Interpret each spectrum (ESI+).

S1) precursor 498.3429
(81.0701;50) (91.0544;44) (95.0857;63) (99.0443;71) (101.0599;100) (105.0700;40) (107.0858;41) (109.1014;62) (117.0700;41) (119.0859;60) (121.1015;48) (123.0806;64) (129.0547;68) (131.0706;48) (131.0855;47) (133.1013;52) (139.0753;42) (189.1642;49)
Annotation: Tentative composition C27H48NO7+. Observed at 10.7 min.
Fragment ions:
81.0701 = C6H9+
91.0544 = C7H7+
95.0857 = C7H11+
99.0443 = C5H7O2+
101.0599 = C5H9O2+
105.0700 = C8H9+
107.0858 = C8H11+
109.1014 = C8H13+
117.0700 = C9H9+
119.0859 = C9H11+
129.0547 = C6H9O3+
131.0706 = C6H11O3+
131.0855 = C10H11+
139.0753 = C8H11O2+
189.1642 = C14H21+

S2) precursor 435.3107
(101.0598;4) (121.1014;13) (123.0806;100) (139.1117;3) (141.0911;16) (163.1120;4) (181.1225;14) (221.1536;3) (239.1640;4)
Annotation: Tentative composition C26H43O5+. Observed at 10.7 min.
Fragment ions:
101.0598 = C5H9O2+
141.0911 = C8H13O2+
181.1225 = C11H17O2+

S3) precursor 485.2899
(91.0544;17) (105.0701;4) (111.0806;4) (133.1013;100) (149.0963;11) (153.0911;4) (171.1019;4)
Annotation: [M+H]+ of C29H40O6; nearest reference CCCc1ccc(C2OC(C(O)CO)C3OC(c4ccc(CCC)cc4)OC(CCC)C3O2)cc1, or a close isomer. Observed at 10.7 min.
Fragment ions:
91.0544 = C7H7+
105.0701 = C8H9+
111.0806 = C7H11O+
149.0963 = C10H13O+
153.0911 = C9H13O2+

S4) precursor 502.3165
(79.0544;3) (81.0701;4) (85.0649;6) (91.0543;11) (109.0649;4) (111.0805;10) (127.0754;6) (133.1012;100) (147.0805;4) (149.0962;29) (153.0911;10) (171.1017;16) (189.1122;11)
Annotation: C29H40O6, [M+NH4]+: CCCc1ccc(C2OC(C(O)CO)C3OC(c4ccc(CCC)cc4)OC(CCC)C3O2)cc1 or an isomer (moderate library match). Observed at 10.7 min.
Fragment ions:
79.0544 = C6H7+
85.0649 = C5H9O+
91.0543 = C7H7+
109.0649 = C7H9O+
147.0805 = C10H11O+
149.0962 = C10H13O+
153.0911 = C9H13O2+
171.1017 = C9H15O3+
189.1122 = C9H17O4+

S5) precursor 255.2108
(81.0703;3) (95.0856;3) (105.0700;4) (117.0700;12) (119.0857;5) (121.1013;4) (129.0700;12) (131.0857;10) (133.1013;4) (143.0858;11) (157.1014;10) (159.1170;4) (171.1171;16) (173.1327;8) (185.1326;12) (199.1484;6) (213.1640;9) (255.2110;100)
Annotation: Ion formula C19H27+; adduct and structure open. Observed at 10.8 min.
Fragment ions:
81.0703 = C6H9+
95.0856 = C7H11+
105.0700 = C8H9+
117.0700 = C9H9+
119.0857 = C9H11+
129.0700 = C10H9+
131.0857 = C10H11+
143.0858 = C11H11+
157.1014 = C12H13+ (C7H14 lost)
159.1170 = C12H15+ (C7H12 lost)
171.1171 = C13H15+ (C6H12 lost)
173.1327 = C13H17+ (C6H10 lost)
185.1326 = C14H17+ (C5H10 lost)
199.1484 = C15H19+ (C4H8 lost)
213.1640 = C16H21+ (C3H6 lost)
255.2110 = C19H27+ precursor

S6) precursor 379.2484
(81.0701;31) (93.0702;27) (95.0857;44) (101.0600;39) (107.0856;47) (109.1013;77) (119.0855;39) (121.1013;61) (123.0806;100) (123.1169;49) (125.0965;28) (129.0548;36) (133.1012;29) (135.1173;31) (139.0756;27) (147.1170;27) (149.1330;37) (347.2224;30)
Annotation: Ion formula C22H35O5+; adduct and structure open. Observed at 10.7 min.
Fragment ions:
81.0701 = C6H9+
93.0702 = C7H9+
95.0857 = C7H11+
101.0600 = C5H9O2+
107.0856 = C8H11+
109.1013 = C8H13+
119.0855 = C9H11+
123.1169 = C9H15+
125.0965 = C8H13O+
129.0548 = C6H9O3+
135.1173 = C10H15+
139.0756 = C8H11O2+
147.1170 = C11H15+
149.1330 = C11H17+
347.2224 = C21H31O4+ (CH4O lost)

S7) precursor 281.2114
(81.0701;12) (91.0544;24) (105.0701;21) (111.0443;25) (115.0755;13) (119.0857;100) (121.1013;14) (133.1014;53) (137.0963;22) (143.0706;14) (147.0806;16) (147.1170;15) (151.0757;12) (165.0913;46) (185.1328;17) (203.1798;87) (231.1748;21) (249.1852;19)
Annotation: Ion formula C17H29O3+; adduct and structure open. Observed at 10.6 min.
Fragment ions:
81.0701 = C6H9+
91.0544 = C7H7+
105.0701 = C8H9+
111.0443 = C6H7O2+
115.0755 = C6H11O2+
119.0857 = C9H11+
143.0706 = C7H11O3+
147.0806 = C10H11O+
147.1170 = C11H15+
151.0757 = C9H11O2+
165.0913 = C10H13O2+
185.1328 = C14H17+ (C3H12O3 lost)
203.1798 = C15H23+ (C2H6O3 lost)
231.1748 = C16H23O+ (CH6O2 lost)
249.1852 = C16H25O2+ (CH4O lost)

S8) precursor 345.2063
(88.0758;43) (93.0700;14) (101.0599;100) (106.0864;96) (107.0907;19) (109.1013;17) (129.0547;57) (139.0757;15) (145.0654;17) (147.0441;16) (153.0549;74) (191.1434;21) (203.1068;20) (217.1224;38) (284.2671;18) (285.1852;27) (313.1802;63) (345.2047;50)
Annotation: Ion formula C21H29O4+; adduct and structure open. Observed at 10.7 min.
Fragment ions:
93.0700 = C7H9+
101.0599 = C5H9O2+
109.1013 = C8H13+
129.0547 = C6H9O3+
139.0757 = C8H11O2+
145.0654 = C10H9O+
147.0441 = C9H7O2+
153.0549 = C8H9O3+
191.1434 = C13H19O+
203.1068 = C13H15O2+
217.1224 = C14H17O2+
285.1852 = C19H25O2+ (C2H4O2 lost)
313.1802 = C20H25O3+ (CH4O lost)
345.2047 = C21H29O4+ precursor

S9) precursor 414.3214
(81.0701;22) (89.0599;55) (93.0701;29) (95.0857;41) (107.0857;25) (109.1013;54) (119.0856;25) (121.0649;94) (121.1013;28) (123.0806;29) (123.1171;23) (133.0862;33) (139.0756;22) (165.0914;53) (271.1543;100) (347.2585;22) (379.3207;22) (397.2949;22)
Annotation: Ion formula C23H44NO5+; adduct and structure open. Observed at 10.6 min.
Fragment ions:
81.0701 = C6H9+
93.0701 = C7H9+
95.0857 = C7H11+
107.0857 = C8H11+
109.1013 = C8H13+
119.0856 = C9H11+
121.0649 = C8H9O+
123.1171 = C9H15+
139.0756 = C8H11O2+
165.0914 = C10H13O2+
271.1543 = C14H23O5+
347.2585 = C22H35O3+ (CH9NO2 lost)
397.2949 = C23H41O5+ (NH3 lost)

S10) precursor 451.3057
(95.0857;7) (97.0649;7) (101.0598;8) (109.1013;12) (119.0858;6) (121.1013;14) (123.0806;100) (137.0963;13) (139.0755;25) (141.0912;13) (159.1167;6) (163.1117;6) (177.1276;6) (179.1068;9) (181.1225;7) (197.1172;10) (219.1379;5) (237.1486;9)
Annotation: Tentative composition C26H43O6+. Observed at 10.6 min.
Fragment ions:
95.0857 = C7H11+
97.0649 = C6H9O+
101.0598 = C5H9O2+
109.1013 = C8H13+
119.0858 = C9H11+
139.0755 = C8H11O2+
141.0912 = C8H13O2+
159.1167 = C12H15+
163.1117 = C11H15O+
177.1276 = C12H17O+
179.1068 = C11H15O2+
181.1225 = C11H17O2+
197.1172 = C11H17O3+
219.1379 = C14H19O2+
237.1486 = C14H21O3+

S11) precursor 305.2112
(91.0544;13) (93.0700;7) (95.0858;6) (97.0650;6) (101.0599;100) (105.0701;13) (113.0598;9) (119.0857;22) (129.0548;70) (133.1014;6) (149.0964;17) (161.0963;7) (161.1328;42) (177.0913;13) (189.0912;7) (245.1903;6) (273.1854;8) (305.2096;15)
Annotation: Ion formula C19H29O3+; adduct and structure open. Observed at 10.7 min.
Fragment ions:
91.0544 = C7H7+
93.0700 = C7H9+
95.0858 = C7H11+
97.0650 = C6H9O+
101.0599 = C5H9O2+
105.0701 = C8H9+
113.0598 = C6H9O2+
119.0857 = C9H11+
129.0548 = C6H9O3+
149.0964 = C10H13O+
161.0963 = C11H13O+
161.1328 = C12H17+
177.0913 = C11H13O2+
189.0912 = C12H13O2+
245.1903 = C17H25O+ (C2H4O2 lost)
273.1854 = C18H25O2+ (CH4O lost)
305.2096 = C19H29O3+ precursor

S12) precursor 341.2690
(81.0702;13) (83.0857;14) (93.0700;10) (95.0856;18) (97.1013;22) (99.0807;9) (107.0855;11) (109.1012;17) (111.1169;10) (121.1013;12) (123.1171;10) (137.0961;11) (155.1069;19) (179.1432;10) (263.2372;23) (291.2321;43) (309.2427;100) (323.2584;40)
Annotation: C20H37O4+; most likely C20H36O4 as [M+H]+. No structure assigned. Observed at 10.7 min.
Fragment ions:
81.0702 = C6H9+
83.0857 = C6H11+
93.0700 = C7H9+
95.0856 = C7H11+
97.1013 = C7H13+
99.0807 = C6H11O+
107.0855 = C8H11+
109.1012 = C8H13+
111.1169 = C8H15+
123.1171 = C9H15+
155.1069 = C9H15O2+
179.1432 = C12H19O+
263.2372 = C18H31O+ (C2H6O3 lost)
291.2321 = C19H31O2+ (CH6O2 lost)
309.2427 = C19H33O3+ (CH4O lost)
323.2584 = C20H35O3+ (H2O lost)

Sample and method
Species: Pseudo-nitzschia cuspidata
Acquired on: Q Exactive
Treatment: jasmonic acid
Method: Q Exactive
Project: 220420 PcuspJA EnvMetabOrbi
Keywords: Ocean
